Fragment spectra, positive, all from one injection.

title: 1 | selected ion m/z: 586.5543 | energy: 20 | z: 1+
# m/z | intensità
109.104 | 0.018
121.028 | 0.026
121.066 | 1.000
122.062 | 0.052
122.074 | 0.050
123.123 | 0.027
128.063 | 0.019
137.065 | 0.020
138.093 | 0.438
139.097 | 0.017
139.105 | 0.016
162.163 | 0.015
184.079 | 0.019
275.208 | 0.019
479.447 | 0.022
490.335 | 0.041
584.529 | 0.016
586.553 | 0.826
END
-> Likely formula C39H71NO2 ([M+H]+, ion C39H72NO2+). Estimated probability 0.98. Retention time: 344 s.
Chance of each structure for C39H71NO2 [M+H]+: CCCCCCCCCCCCCCCCCCCCCCCCCCCCCCC(=O)NCCc1ccc(O)cc1 (in silico), p=0.22 | none of these, p=0.78
Peaks: 121.066: C8H9O+ | 138.093: C8H12NO+ | 586.553: precursor

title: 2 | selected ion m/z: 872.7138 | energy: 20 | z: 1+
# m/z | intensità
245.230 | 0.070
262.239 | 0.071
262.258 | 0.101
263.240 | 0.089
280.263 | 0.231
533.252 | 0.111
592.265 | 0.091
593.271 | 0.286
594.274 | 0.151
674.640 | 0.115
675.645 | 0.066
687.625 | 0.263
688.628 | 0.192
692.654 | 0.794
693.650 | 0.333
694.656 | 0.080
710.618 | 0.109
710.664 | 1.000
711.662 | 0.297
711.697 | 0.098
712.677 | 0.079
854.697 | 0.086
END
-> Likely formula C50H97NO10 ([M+H]+, ion C50H98NO10+). Estimated probability 0.96. Retention time: 343 s.
Peaks: 262.239: C14H32NO3+ | 280.263: C18H34NO+ | 674.640: C44H84NO3+ | 675.645: C48H83O+ | 692.654: C44H86NO4+ | 693.650: C48H85O2+ | 710.664: C44H88NO5+ | 711.662: C48H87O3+ | 711.697: C49H91O2+ | 712.677: C44H90NO5+

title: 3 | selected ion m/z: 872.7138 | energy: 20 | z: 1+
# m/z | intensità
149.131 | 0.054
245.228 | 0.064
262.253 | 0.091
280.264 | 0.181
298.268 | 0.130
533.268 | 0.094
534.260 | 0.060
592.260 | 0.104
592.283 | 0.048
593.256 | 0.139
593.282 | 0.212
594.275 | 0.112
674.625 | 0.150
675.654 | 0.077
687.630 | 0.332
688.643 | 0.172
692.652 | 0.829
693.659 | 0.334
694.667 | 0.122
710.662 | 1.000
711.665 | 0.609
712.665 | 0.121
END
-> Likely formula C50H97NO10 ([M+H]+, ion C50H98NO10+). Estimated probability 0.94. Retention time: 344 s.
Peaks: 149.131: C11H17+ | 245.228: C18H29+ | 262.253: C18H32N+ | 280.264: C18H34NO+ | 674.625: C40H84NO6+ | 688.643: C41H86NO6+ | 692.652: C44H86NO4+ | 693.659: C48H85O2+ | 694.667: C44H88NO4+ | 710.662: C44H88NO5+ | 711.665: C48H87O3+

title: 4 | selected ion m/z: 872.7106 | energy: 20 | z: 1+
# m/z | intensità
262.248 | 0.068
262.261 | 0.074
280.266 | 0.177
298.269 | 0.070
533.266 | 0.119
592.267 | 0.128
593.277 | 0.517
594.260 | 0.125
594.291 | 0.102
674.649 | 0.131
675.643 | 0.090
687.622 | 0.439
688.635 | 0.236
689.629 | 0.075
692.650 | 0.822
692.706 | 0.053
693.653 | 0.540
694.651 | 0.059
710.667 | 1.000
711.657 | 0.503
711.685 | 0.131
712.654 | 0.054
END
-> Likely formula C50H97NO10 ([M+H]+, ion C50H98NO10+). Estimated probability 0.94. Retention time: 343 s.
Peaks: 280.266: C18H34NO+ | 674.649: C44H84NO3+ | 675.643: C48H83O+ | 692.650: C44H86NO4+ | 692.706: C49H90N+ | 693.653: C48H85O2+ | 694.651: C47H84NO2+ | 710.667: C44H88NO5+ | 711.685: C45H91O5+ | 712.654: C47H86NO3+

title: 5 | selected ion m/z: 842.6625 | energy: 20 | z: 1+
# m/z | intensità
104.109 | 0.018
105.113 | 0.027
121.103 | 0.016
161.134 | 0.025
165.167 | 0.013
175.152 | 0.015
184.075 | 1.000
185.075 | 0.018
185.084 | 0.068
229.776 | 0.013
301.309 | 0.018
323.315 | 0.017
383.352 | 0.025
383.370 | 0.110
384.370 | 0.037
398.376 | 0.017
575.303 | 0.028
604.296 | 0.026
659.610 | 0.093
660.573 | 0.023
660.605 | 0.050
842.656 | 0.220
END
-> Fragments are those of a phosphatidylcholine. Mass fits PC 40:2, C48H92NO8P, as [M+H]+. Only the total of carbons and double bonds is known. Retention time: 344 s.
Peaks: 383.370: C28H47+ | 842.656: precursor

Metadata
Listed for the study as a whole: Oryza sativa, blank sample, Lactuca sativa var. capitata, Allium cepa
Mass spectrometer: Waters Xevo G2 Q-Tof
Sample metadata: organism: Allium tuberosum; growth med: soil (promix and vermiculite); tissue: leaf, stem
Data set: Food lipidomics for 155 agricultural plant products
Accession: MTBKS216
